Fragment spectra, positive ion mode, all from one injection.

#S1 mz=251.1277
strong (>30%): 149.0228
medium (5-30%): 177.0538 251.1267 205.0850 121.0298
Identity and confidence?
C14H19O4+; most likely C14H18O4 as [M+H]+. No structure assigned. RT 0.8 min.
Peaks:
  149.0228: C8H5O3+ (C6H14O lost)
  177.0538: C10H9O3+ (C4H10O lost)
  205.0850: C12H13O3+ (C2H6O lost)
  251.1267: C14H19O4+ precursor
Possible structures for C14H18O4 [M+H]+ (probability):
  2-O-butyl 1-O-ethyl benzene-1,2-dicarboxylate, CCCCOC(=O)c1ccccc1C(=O)OCC, p=0.29
  other, p=0.71

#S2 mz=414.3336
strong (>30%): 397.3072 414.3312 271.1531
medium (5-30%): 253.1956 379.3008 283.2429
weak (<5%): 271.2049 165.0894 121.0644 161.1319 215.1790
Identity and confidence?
The ion is best explained as C22H44N3O4+. RT 1.5 min.
Peaks:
  121.0644: C8H9O+
  253.1956: C19H25+ (C3H19N3O4 lost)
  271.2049: C19H27O+ (C3H17N3O3 lost)
  283.2429: C21H31+ (CH13N3O4 lost)
  397.3072: C22H41N2O4+ (NH3 lost)
  414.3312: C22H44N3O4+ precursor

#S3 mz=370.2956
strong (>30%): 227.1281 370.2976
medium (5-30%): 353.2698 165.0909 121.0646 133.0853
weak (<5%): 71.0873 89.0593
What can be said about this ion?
Level 3: C21H36O4 | [M+NH4]+ | MG 18:3 or isomer. RT 1.6 min.
Peaks:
  121.0646: C8H9O+
  165.0909: C10H13O2+
  227.1281: C12H19O4+ (C9H21N lost)
  370.2976: C21H40NO4+ precursor

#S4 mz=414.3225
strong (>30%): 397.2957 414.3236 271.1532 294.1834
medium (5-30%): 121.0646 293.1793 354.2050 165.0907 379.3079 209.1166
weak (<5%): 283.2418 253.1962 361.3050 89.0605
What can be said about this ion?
Composition C23H44NO5+; not identified further. RT 1.6 min.
Peaks:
  121.0646: C8H9O+
  165.0907: C10H13O2+
  209.1166: C12H17O3+
  271.1532: C14H23O5+ (C9H21N lost)
  283.2418: C21H31+ (C2H13NO5 lost)
  397.2957: C23H41O5+ (NH3 lost)
  414.3236: C23H44NO5+ precursor

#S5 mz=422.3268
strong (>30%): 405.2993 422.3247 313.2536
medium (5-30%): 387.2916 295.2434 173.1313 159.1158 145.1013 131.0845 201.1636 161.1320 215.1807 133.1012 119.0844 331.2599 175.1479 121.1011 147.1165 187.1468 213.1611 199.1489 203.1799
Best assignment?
Composition C25H44NO4+; not identified further. Likely class: Glycerolipids. RT 2.3 min.
Peaks:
  121.1011: C9H13+
  131.0845: C10H11+
  133.1012: C10H13+
  145.1013: C11H13+
  147.1165: C11H15+
  159.1158: C12H15+
  161.1320: C12H17+
  175.1479: C13H19+
  199.1489: C15H19+
  201.1636: C15H21+
  203.1799: C15H23+
  295.2434: C22H31+ (C3H13NO4 lost)
  313.2536: C22H33O+ (C3H11NO3 lost)
  405.2993: C25H41O4+ (NH3 lost)
  422.3247: C25H44NO4+ precursor

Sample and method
Organism: Mus musculus
This injection: method: QTOF positive mode; material: macrophages; genotype: RAGE knockout; treatment: adipocyte conditioned medium, BSA
Data set: Metabolomics Workbench ST000684 - GNPS - Effect of fatty acids on macrophage (wild type versus knockout) lipid levels
